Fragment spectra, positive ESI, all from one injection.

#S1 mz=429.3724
mass: 57.0703 | RelativeIntensity: 8 | id: C4H9+; mass: 69.0702 | RelativeIntensity: 10 | id: C5H9+; mass: 71.0859 | RelativeIntensity: 9 | id: C5H11+; mass: 81.0699 | RelativeIntensity: 9 | id: C6H9+; mass: 83.0857 | RelativeIntensity: 9 | id: C6H11+; mass: 95.0855 | RelativeIntensity: 18 | id: C7H11+; mass: 97.1013 | RelativeIntensity: 7 | id: C7H13+; mass: 109.1011 | RelativeIntensity: 17 | id: C8H13+; mass: 119.0854 | RelativeIntensity: 7 | id: C9H11+; mass: 121.1010 | RelativeIntensity: 10 | id: C9H13+; mass: 123.1169 | RelativeIntensity: 7 | id: C9H15+; mass: 133.1008 | RelativeIntensity: 20 | id: C10H13+; mass: 145.1015 | RelativeIntensity: 8 | id: C11H13+; mass: 149.1326 | RelativeIntensity: 7 | id: C11H17+; mass: 157.1010 | RelativeIntensity: 18 | id: C12H13+; mass: 393.3502 | RelativeIntensity: 21 | id: C29H45+ (2 H2O lost); mass: 411.3620 | RelativeIntensity: 100 | id: C29H47O+ (H2O lost); mass: 429.3784 | RelativeIntensity: 15
Interpretation: Likely formula C29H48O2 ([M+H]+, ion C29H49O2+). Class: Steroids and steroid derivatives. Confidence 0.74. Retention 450 s.
Candidates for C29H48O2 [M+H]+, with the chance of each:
  0.09 6alpha-hydroxystigmast-4-en-3-one, CCC(CCC(C)C1CCC2C3CC(O)C4=CC(=O)CCC4(C)C3CCC12C)C(C)C
  0.08 CCC(CCC(C)C1CCC2C3C(=O)C=C4CC(O)CCC4(C)C3CCC12C)C(C)C
  0.83 not listed

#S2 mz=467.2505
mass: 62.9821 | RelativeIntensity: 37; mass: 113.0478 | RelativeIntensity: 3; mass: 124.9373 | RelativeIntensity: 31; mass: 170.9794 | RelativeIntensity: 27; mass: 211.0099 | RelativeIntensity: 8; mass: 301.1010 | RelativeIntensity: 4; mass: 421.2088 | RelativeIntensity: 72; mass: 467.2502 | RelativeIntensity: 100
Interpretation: No confident match or formula. Retention 456 s.

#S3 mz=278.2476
mass: 55.0546 | RelativeIntensity: 2 | id: C4H7+; mass: 57.0702 | RelativeIntensity: 3 | id: C4H9+; mass: 67.0546 | RelativeIntensity: 3 | id: C5H7+; mass: 69.0702 | RelativeIntensity: 3 | id: C5H9+; mass: 79.0544 | RelativeIntensity: 2 | id: C6H7+ (C12H25NO lost); mass: 81.0701 | RelativeIntensity: 4 | id: C6H9+ (C12H23NO lost); mass: 83.0856 | RelativeIntensity: 2 | id: C6H11+ (C12H21NO lost); mass: 95.0857 | RelativeIntensity: 4 | id: C7H11+ (C11H21NO lost); mass: 96.0443 | RelativeIntensity: 4 | id: C5H6NO+ (C13H26 lost); mass: 96.0807 | RelativeIntensity: 2 | id: C6H10N+ (C12H22O lost); mass: 98.0600 | RelativeIntensity: 4 | id: C5H8NO+ (C13H24 lost); mass: 107.0852 | RelativeIntensity: 2 | id: C8H11+ (C10H21NO lost); mass: 109.1015 | RelativeIntensity: 2 | id: C8H13+ (C10H19NO lost); mass: 110.0600 | RelativeIntensity: 27 | id: C6H8NO+ (C12H24 lost); mass: 124.0754 | RelativeIntensity: 3 | id: C7H10NO+ (C11H22 lost); mass: 135.1165 | RelativeIntensity: 2 | id: C10H15+ (C8H17NO lost); mass: 250.2526 | RelativeIntensity: 14 | id: C17H32N+ (CO lost); mass: 278.2476 | RelativeIntensity: 100 | id: precursor
Interpretation: Composition C18H32NO+; not identified further. Confidence 0.94. Retention 459 s.

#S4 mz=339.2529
mass: 55.0548 | RelativeIntensity: 13 | id: C4H7+; mass: 67.0545 | RelativeIntensity: 19 | id: C5H7+; mass: 69.0701 | RelativeIntensity: 15 | id: C5H9+; mass: 79.0547 | RelativeIntensity: 12 | id: C6H7+; mass: 81.0700 | RelativeIntensity: 30 | id: C6H9+; mass: 93.0698 | RelativeIntensity: 19 | id: C7H9+; mass: 95.0854 | RelativeIntensity: 22 | id: C7H11+; mass: 107.0856 | RelativeIntensity: 15 | id: C8H11+; mass: 109.1013 | RelativeIntensity: 24 | id: C8H13+; mass: 121.1015 | RelativeIntensity: 14 | id: C9H13+; mass: 125.0959 | RelativeIntensity: 31 | id: C8H13O+; mass: 133.1010 | RelativeIntensity: 27 | id: C10H13+; mass: 151.1117 | RelativeIntensity: 22 | id: C10H15O+ (C10H20O3 lost); mass: 247.2066 | RelativeIntensity: 12; mass: 265.2169 | RelativeIntensity: 13 | id: C17H29O2+ (C3H6O2 lost); mass: 275.2004 | RelativeIntensity: 37 | id: C18H27O2+ (C2H8O2 lost); mass: 293.2110 | RelativeIntensity: 100 | id: C18H29O3+ (C2H6O lost); mass: 339.2543 | RelativeIntensity: 16 | id: precursor
Interpretation: Likely formula C20H34O4 ([M+H]+, ion C20H35O4+). Confidence 0.85. Retention 461 s.

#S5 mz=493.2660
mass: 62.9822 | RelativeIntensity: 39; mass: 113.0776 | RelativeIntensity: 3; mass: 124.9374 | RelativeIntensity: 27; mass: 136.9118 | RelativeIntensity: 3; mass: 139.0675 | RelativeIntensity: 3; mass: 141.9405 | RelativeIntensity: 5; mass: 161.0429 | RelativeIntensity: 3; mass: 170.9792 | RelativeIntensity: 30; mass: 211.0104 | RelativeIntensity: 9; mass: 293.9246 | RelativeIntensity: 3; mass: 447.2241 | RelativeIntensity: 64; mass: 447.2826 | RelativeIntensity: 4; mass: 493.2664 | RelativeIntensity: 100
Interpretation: No annotation. Retention 467 s.

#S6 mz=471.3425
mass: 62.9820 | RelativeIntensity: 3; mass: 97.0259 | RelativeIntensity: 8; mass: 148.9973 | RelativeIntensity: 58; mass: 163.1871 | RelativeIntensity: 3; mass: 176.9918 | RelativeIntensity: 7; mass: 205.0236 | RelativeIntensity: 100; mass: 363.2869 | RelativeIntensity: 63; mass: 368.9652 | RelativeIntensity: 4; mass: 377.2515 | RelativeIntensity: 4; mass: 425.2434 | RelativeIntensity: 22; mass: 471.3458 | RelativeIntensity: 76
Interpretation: Unknown. Retention 468 s.

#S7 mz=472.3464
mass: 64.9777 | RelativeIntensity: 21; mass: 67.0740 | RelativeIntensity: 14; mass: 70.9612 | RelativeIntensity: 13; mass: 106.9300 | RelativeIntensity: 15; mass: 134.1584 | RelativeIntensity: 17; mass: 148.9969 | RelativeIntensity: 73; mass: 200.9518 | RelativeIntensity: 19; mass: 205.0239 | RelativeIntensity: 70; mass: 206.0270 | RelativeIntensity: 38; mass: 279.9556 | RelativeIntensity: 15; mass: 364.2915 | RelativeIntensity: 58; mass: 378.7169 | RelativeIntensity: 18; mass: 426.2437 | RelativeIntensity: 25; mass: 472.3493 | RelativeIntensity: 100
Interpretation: No annotation. Retention 468 s.

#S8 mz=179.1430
mass: 55.0547 | RelativeIntensity: 9 | id: C4H7+ (C8H12O lost); mass: 67.0546 | RelativeIntensity: 48 | id: C5H7+ (C7H12O lost); mass: 79.0544 | RelativeIntensity: 29 | id: C6H7+ (C6H12O lost); mass: 81.0701 | RelativeIntensity: 66 | id: C6H9+ (C6H10O lost); mass: 83.0493 | RelativeIntensity: 14 | id: C5H7O+ (C7H12 lost); mass: 83.0857 | RelativeIntensity: 12 | id: C6H11+ (C6H8O lost); mass: 91.0543 | RelativeIntensity: 23 | id: C7H7+ (C5H12O lost); mass: 93.0700 | RelativeIntensity: 23 | id: C7H9+ (C5H10O lost); mass: 95.0856 | RelativeIntensity: 62 | id: C7H11+ (C5H8O lost); mass: 97.0649 | RelativeIntensity: 19 | id: C6H9O+ (C6H10 lost); mass: 105.0700 | RelativeIntensity: 18 | id: C8H9+ (C4H10O lost); mass: 109.1010 | RelativeIntensity: 17 | id: C8H13+ (C4H6O lost); mass: 119.0856 | RelativeIntensity: 28 | id: C9H11+ (C3H8O lost); mass: 121.1010 | RelativeIntensity: 8 | id: C9H13+ (C3H6O lost); mass: 133.1012 | RelativeIntensity: 22 | id: C10H13+ (C2H6O lost); mass: 135.1168 | RelativeIntensity: 12 | id: C10H15+ (C2H4O lost); mass: 161.1325 | RelativeIntensity: 40 | id: C12H17+ (H2O lost); mass: 179.1429 | RelativeIntensity: 100 | id: precursor
Interpretation: Composition C12H19O+; not identified further. Confidence 1.00. Retention 469 s.

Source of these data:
Source given for the study: environmental samples
Instrument: Q Exactive
Preparation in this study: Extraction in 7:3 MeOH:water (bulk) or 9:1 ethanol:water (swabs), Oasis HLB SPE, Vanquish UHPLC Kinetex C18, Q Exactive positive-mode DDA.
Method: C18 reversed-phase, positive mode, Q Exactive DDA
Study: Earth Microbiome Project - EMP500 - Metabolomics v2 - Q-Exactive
